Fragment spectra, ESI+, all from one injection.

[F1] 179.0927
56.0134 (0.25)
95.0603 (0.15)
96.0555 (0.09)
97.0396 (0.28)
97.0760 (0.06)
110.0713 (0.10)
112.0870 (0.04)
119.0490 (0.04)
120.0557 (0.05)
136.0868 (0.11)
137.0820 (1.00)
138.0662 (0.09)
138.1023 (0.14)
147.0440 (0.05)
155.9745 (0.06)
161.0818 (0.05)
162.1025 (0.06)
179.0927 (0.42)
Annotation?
Ion formula C8H11N4O+; adduct and structure open. Confidence 0.97. RT = 11.8 min.
Peaks: 56.0134 C2H2NO+ | 95.0603 C5H7N2+ (C3H4N2O lost) | 96.0555 C4H6N3+ (C4H5NO lost) | 97.0396 C4H5N2O+ (C4H6N2 lost) | 97.0760 C5H9N2+ (C3H2N2O lost) | 110.0713 C5H8N3+ (C3H3NO lost) | 112.0870 C5H10N3+ (C3HNO lost) | 120.0557 C6H6N3+ (C2H5NO lost) | 136.0868 C7H10N3+ (HNCO lost) | 137.0820 C6H9N4+ (C2H2O lost) | 138.0662 C6H8N3O+ (C2H3N lost) | 161.0818 C8H9N4+ (H2O lost) | 179.0927 C8H11N4O+ (precursor)

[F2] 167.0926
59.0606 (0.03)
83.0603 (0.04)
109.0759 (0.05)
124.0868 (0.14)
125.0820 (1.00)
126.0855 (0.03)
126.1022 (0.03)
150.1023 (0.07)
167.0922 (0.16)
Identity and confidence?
Likely formula C7H10N4O ([M+H]+, ion C7H11N4O+). Likely class: Organonitrogen compounds. Confidence 0.95. RT = 11.7 min.
Candidates for C7H10N4O [M+H]+, with the chance of each: CC(=O)Nc1nc(C)nc(C)n1 (in silico), p=0.06 | CC(=O)Nc1nnc(C)c(C)n1 (in silico), p=0.05 | N-[6-(methylamino)pyrimidin-4-yl]acetamide, CNc1cc(NC(C)=O)ncn1, p=0.04 | other, p=0.85
Peaks: 109.0759 C6H9N2+ (CH2N2O lost) | 124.0868 C6H10N3+ (HNCO lost) | 125.0820 C5H9N4+ (C2H2O lost) | 167.0922 C7H11N4O+ (precursor)

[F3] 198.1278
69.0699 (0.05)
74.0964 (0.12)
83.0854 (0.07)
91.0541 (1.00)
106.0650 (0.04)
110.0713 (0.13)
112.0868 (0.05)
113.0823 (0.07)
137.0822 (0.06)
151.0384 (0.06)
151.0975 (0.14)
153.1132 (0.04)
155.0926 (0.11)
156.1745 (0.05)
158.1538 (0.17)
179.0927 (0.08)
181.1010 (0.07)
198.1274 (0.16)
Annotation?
Ion formula C14H16N+; adduct and structure open. Confidence 1.00. RT = 11.8 min.
Peaks: 69.0699 C5H9+ | 83.0854 C6H11+ | 91.0541 C7H7+ | 106.0650 C7H8N+ (C7H8 lost) | 181.1010 C14H13+ (NH3 lost) | 198.1274 C14H16N+ (precursor)

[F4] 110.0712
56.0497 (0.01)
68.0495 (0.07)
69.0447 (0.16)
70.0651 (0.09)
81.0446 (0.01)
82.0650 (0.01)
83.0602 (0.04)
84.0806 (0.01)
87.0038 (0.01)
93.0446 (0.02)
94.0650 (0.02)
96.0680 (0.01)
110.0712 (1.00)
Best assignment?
Ion formula C5H8N3+; adduct and structure open. Confidence 1.00. RT = 11.7 min.
Peaks: 56.0497 C3H6N+ (C2H2N2 lost) | 68.0495 C4H6N+ (CH2N2 lost) | 69.0447 C3H5N2+ (C2H3N lost) | 70.0651 C4H8N+ (CN2 lost) | 81.0446 C4H5N2+ (CH3N lost) | 83.0602 C4H7N2+ (HCN lost) | 93.0446 C5H5N2+ (NH3 lost) | 110.0712 C5H8N3+ (precursor)

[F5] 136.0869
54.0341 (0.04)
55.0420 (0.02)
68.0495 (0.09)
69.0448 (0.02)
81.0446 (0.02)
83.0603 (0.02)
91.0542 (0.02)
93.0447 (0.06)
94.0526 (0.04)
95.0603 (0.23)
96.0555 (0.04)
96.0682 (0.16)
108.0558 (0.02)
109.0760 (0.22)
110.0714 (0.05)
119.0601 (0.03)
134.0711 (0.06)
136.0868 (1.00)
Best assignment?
Ion formula C7H10N3+; adduct and structure open. Confidence 0.94. RT = 11.8 min.
Peaks: 54.0341 C3H4N+ (C4H6N2 lost) | 68.0495 C4H6N+ (C3H4N2 lost) | 69.0448 C3H5N2+ (C4H5N lost) | 81.0446 C4H5N2+ (C3H5N lost) | 83.0603 C4H7N2+ (C3H3N lost) | 93.0447 C5H5N2+ (C2H5N lost) | 94.0526 C5H6N2+• | 95.0603 C5H7N2+ (C2H3N lost) | 96.0555 C4H6N3+ (C3H4 lost) | 108.0558 C5H6N3+ (C2H4 lost) | 109.0760 C6H9N2+ (HCN lost) | 110.0714 C5H8N3+ (C2H2 lost) | 119.0601 C7H7N2+ (NH3 lost) | 136.0868 C7H10N3+ (precursor)

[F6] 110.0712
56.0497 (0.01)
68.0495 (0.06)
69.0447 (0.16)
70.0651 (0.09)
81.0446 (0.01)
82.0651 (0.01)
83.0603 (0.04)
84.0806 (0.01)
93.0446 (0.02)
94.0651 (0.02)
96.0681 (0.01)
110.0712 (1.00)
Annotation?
Ion formula C5H8N3+; adduct and structure open. Confidence 1.00. RT = 11.9 min.
Peaks: 56.0497 C3H6N+ (C2H2N2 lost) | 68.0495 C4H6N+ (CH2N2 lost) | 69.0447 C3H5N2+ (C2H3N lost) | 70.0651 C4H8N+ (CN2 lost) | 81.0446 C4H5N2+ (CH3N lost) | 83.0603 C4H7N2+ (HCN lost) | 93.0446 C5H5N2+ (NH3 lost) | 110.0712 C5H8N3+ (precursor)

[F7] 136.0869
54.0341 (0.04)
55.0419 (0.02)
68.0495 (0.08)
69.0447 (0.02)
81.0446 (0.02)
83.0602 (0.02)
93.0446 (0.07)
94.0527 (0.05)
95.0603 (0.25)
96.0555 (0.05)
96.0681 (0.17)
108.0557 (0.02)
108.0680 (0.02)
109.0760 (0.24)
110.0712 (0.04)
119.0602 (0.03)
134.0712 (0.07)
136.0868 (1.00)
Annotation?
Ion formula C7H10N3+; adduct and structure open. Confidence 0.94. RT = 11.7 min.
Peaks: 54.0341 C3H4N+ (C4H6N2 lost) | 68.0495 C4H6N+ (C3H4N2 lost) | 69.0447 C3H5N2+ (C4H5N lost) | 81.0446 C4H5N2+ (C3H5N lost) | 83.0602 C4H7N2+ (C3H3N lost) | 93.0446 C5H5N2+ (C2H5N lost) | 94.0527 C5H6N2+• | 95.0603 C5H7N2+ (C2H3N lost) | 96.0555 C4H6N3+ (C3H4 lost) | 108.0557 C5H6N3+ (C2H4 lost) | 109.0760 C6H9N2+ (HCN lost) | 110.0712 C5H8N3+ (C2H2 lost) | 119.0602 C7H7N2+ (NH3 lost) | 136.0868 C7H10N3+ (precursor)

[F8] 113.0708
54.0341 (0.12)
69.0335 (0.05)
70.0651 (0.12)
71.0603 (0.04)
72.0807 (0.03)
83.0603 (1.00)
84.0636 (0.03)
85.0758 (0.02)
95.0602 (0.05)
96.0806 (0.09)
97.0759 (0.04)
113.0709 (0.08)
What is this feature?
Ion formula C5H9N2O+; adduct and structure open. Confidence 1.00. RT = 11.7 min.
Peaks: 54.0341 C3H4N+ (C2H5NO lost) | 69.0335 C4H5O+ (CH4N2 lost) | 70.0651 C4H8N+ (HNCO lost) | 71.0603 C3H7N2+ (C2H2O lost) | 83.0603 C4H7N2+ (CH2O lost) | 95.0602 C5H7N2+ (H2O lost) | 113.0709 C5H9N2O+ (precursor)

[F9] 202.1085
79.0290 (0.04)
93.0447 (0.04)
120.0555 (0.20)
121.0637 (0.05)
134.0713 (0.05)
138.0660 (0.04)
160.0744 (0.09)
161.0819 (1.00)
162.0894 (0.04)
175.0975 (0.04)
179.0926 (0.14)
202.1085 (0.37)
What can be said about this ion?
Ion formula C10H12N5+; adduct and structure open. Confidence 0.99. RT = 11.8 min.
Peaks: 79.0290 C4H3N2+ | 120.0555 C6H6N3+ (C4H6N2 lost) | 134.0713 C7H8N3+ (C3H4N2 lost) | 161.0819 C8H9N4+ (C2H3N lost) | 202.1085 C10H12N5+ (precursor)

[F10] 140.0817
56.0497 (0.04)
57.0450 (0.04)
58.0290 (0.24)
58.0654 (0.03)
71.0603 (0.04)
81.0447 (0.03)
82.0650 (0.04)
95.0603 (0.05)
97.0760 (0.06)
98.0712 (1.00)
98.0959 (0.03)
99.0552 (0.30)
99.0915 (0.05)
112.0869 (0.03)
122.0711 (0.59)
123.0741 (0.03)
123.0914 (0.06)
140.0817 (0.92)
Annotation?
Ion formula C6H10N3O+; adduct and structure open. Confidence 0.99. RT = 11.6 min.
Peaks: 57.0450 C2H5N2+ (C4H5NO lost) | 58.0290 C2H4NO+ (C4H6N2 lost) | 95.0603 C5H7N2+ (CH3NO lost) | 97.0760 C5H9N2+ (HNCO lost) | 98.0712 C4H8N3+ (C2H2O lost) | 99.0552 C4H7N2O+ (C2H3N lost) | 122.0711 C6H8N3+ (H2O lost) | 140.0817 C6H10N3O+ (precursor)

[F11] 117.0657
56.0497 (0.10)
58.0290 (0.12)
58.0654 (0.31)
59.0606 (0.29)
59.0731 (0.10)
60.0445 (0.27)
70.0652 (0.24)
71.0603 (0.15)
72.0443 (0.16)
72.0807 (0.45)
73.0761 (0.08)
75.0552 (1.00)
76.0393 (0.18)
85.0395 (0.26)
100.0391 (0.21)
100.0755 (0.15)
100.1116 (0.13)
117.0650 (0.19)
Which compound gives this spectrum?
Likely formula C4H8N2O2 ([M+H]+, ion C4H9N2O2+). Confidence 0.92. RT = 11.7 min.
Candidates for C4H8N2O2 [M+H]+, with the chance of each: CC(=O)NNC(C)=O, p=0.11 | N-Acetylglycinamide, CC(=O)NCC(N)=O, p=0.04 | other, p=0.85
Peaks: 56.0497 C3H6N+ (CH3NO2 lost) | 58.0290 C2H4NO+ (C2H5NO lost) | 58.0654 C3H8N+ (CHNO2 lost) | 59.0606 C2H7N2+ (C2H2O2 lost) | 60.0445 C2H6NO+ (C2H3NO lost) | 71.0603 C3H7N2+ (CH2O2 lost) | 72.0443 C3H6NO+ (CH3NO lost) | 73.0761 C3H9N2+ (CO2 lost) | 75.0552 C2H7N2O+ (C2H2O lost) | 76.0393 C2H6NO2+ (C2H3N lost) | 85.0395 C3H5N2O+ (CH4O lost) | 100.0391 C4H6NO2+ (NH3 lost) | 117.0650 C4H9N2O2+ (precursor)

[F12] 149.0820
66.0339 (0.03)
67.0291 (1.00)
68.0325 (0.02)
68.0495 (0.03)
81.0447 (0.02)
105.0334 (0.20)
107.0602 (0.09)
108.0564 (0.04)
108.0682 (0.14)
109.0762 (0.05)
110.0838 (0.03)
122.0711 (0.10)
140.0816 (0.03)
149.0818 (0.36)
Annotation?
Ion formula C7H9N4+; adduct and structure open. Confidence 1.00. RT = 11.7 min.
Peaks: 67.0291 C3H3N2+ (C4H6N2 lost) | 107.0602 C6H7N2+ (CH2N2 lost) | 108.0682 C6H8N2+• | 109.0762 C6H9N2+ (CN2 lost) | 122.0711 C6H8N3+ (HCN lost) | 149.0818 C7H9N4+ (precursor)

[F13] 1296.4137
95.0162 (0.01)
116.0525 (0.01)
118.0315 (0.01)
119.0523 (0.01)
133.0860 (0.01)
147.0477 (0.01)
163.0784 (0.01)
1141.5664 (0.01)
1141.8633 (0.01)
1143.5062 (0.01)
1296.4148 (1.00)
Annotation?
No confident match or formula. RT = 11.8 min

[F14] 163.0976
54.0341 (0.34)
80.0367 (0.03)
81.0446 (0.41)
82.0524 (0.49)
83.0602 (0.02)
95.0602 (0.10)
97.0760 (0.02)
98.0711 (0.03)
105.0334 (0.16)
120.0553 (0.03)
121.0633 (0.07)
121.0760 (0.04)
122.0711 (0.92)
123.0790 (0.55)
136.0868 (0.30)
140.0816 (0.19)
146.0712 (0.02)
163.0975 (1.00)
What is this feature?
Ion formula C8H11N4+; adduct and structure open. Confidence 1.00. RT = 11.7 min.
Peaks: 54.0341 C3H4N+ | 81.0446 C4H5N2+ (C4H6N2 lost) | 95.0602 C5H7N2+ (C3H4N2 lost) | 121.0760 C7H9N2+ (CH2N2 lost) | 122.0711 C6H8N3+ (C2H3N lost) | 123.0790 C6H9N3+• | 136.0868 C7H10N3+ (HCN lost) | 163.0975 C8H11N4+ (precursor)

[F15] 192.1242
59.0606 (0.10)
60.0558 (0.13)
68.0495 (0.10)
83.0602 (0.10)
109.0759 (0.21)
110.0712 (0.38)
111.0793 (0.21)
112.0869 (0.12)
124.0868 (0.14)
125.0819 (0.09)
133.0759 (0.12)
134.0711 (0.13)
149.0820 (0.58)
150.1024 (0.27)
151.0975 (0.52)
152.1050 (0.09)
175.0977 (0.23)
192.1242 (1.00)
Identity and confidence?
Ion formula C9H14N5+; adduct and structure open. Confidence 0.98. RT = 11.7 min.
Peaks: 59.0606 C2H7N2+ | 68.0495 C4H6N+ | 83.0602 C4H7N2+ | 109.0759 C6H9N2+ (C3H5N3 lost) | 110.0712 C5H8N3+ (C4H6N2 lost) | 112.0869 C5H10N3+ (C4H4N2 lost) | 124.0868 C6H10N3+ (C3H4N2 lost) | 125.0819 C5H9N4+ (C4H5N lost) | 133.0759 C8H9N2+ (CH5N3 lost) | 134.0711 C7H8N3+ (C2H6N2 lost) | 149.0820 C7H9N4+ (C2H5N lost) | 150.1024 C8H12N3+ (CH2N2 lost) | 151.0975 C7H11N4+ (C2H3N lost) | 152.1050 C7H12N4+• | 175.0977 C9H11N4+ (NH3 lost) | 192.1242 C9H14N5+ (precursor)

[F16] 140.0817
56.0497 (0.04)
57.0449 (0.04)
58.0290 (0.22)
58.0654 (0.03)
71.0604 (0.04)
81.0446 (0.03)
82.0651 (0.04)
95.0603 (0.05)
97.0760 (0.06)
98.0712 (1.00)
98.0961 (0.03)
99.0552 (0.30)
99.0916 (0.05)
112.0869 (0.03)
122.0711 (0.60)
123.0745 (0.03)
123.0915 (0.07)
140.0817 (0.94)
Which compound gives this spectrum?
Ion formula C6H10N3O+; adduct and structure open. Confidence 0.99. RT = 11.8 min.
Peaks: 57.0449 C2H5N2+ (C4H5NO lost) | 58.0290 C2H4NO+ (C4H6N2 lost) | 82.0651 C5H8N+ (CH2N2O lost) | 95.0603 C5H7N2+ (CH3NO lost) | 97.0760 C5H9N2+ (HNCO lost) | 98.0712 C4H8N3+ (C2H2O lost) | 99.0552 C4H7N2O+ (C2H3N lost) | 122.0711 C6H8N3+ (H2O lost) | 140.0817 C6H10N3O+ (precursor)

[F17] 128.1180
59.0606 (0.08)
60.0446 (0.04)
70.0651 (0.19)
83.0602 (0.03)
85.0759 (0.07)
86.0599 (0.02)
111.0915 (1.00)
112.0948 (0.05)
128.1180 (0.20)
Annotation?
Ion formula C6H14N3+; adduct and structure open. Confidence 1.00. RT = 11.7 min.
Candidates for C6H13N3 [M+H]+, with the chance of each: 2-(2-methyl-4,5-dihydroimidazol-1-yl)ethanamine, CC1=NCCN1CCN, p=0.10 | other, p=0.90
Peaks: 59.0606 C2H7N2+ (C4H7N lost) | 70.0651 C4H8N+ (C2H6N2 lost) | 85.0759 C4H9N2+ (C2H5N lost) | 111.0915 C6H11N2+ (NH3 lost) | 128.1180 C6H14N3+ (precursor)

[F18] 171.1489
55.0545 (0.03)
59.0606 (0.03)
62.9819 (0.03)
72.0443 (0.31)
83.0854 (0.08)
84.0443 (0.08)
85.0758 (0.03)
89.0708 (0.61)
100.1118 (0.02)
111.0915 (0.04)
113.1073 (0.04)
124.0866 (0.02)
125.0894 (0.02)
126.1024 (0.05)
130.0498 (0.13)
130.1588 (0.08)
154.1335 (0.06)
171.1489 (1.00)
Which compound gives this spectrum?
Likely formula C9H18N2O ([M+H]+, ion C9H19N2O+). Confidence 0.90. RT = 11.7 min.
Candidates for C9H18N2O [M+H]+, with the chance of each: 3-Cyclohexyl-1,1-dimethylurea, CN(C)C(=O)NC1CCCCC1, p=0.25 | other, p=0.75
Peaks: 55.0545 C4H7+ | 59.0606 C2H7N2+ | 72.0443 C3H6NO+ (C6H13N lost) | 83.0854 C6H11+ (C3H8N2O lost) | 84.0443 C4H6NO+ (C5H13N lost) | 85.0758 C4H9N2+ (C5H10O lost) | 89.0708 C3H9N2O+ (C6H10 lost) | 111.0915 C6H11N2+ (C3H8O lost) | 113.1073 C6H13N2+ (C3H6O lost) | 171.1489 C9H19N2O+ (precursor)

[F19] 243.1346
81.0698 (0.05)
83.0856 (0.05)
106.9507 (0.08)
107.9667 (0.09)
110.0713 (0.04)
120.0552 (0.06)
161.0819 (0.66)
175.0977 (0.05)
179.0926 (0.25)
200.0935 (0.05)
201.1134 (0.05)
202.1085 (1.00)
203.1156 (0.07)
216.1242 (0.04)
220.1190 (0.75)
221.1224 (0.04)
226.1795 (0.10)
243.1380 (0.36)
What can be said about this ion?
Ion formula C12H15N6+; adduct and structure open. Another ion of the same compound would help confirm this. Confidence 0.97. RT = 11.7 min.
Peaks: 81.0698 C6H9+ | 83.0856 C6H11+ | 110.0713 C5H8N3+ | 120.0552 C6H6N3+ | 161.0819 C8H9N4+ (C4H6N2 lost) | 175.0977 C9H11N4+ (C3H4N2 lost) | 200.0935 C10H10N5+ (C2H5N lost) | 201.1134 C11H13N4+ (CH2N2 lost) | 202.1085 C10H12N5+ (C2H3N lost) | 216.1242 C11H14N5+ (HCN lost)

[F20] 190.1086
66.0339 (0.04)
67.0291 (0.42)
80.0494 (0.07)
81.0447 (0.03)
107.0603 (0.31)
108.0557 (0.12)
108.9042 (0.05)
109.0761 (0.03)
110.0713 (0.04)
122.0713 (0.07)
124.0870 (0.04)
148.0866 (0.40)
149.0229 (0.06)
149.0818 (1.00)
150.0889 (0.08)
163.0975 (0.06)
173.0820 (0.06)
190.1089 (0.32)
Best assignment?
Ion formula C9H12N5+; adduct and structure open. Confidence 0.99. RT = 11.7 min.
Peaks: 66.0339 C4H4N+ | 67.0291 C3H3N2+ | 80.0494 C5H6N+ | 107.0603 C6H7N2+ (C3H5N3 lost) | 108.0557 C5H6N3+ (C4H6N2 lost) | 122.0713 C6H8N3+ (C3H4N2 lost) | 148.0866 C8H10N3+ (CH2N2 lost) | 149.0818 C7H9N4+ (C2H3N lost) | 163.0975 C8H11N4+ (HCN lost) | 173.0820 C9H9N4+ (NH3 lost) | 190.1089 C9H12N5+ (precursor)

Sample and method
Source given for the study: built environment
MS platform: Q Exactive
This injection: surface location: floor_by_exit; material: cloth surface swab; extract: 50% ethanol; setting: research building; method: C18 positive ESI Q Exactive Plus
Data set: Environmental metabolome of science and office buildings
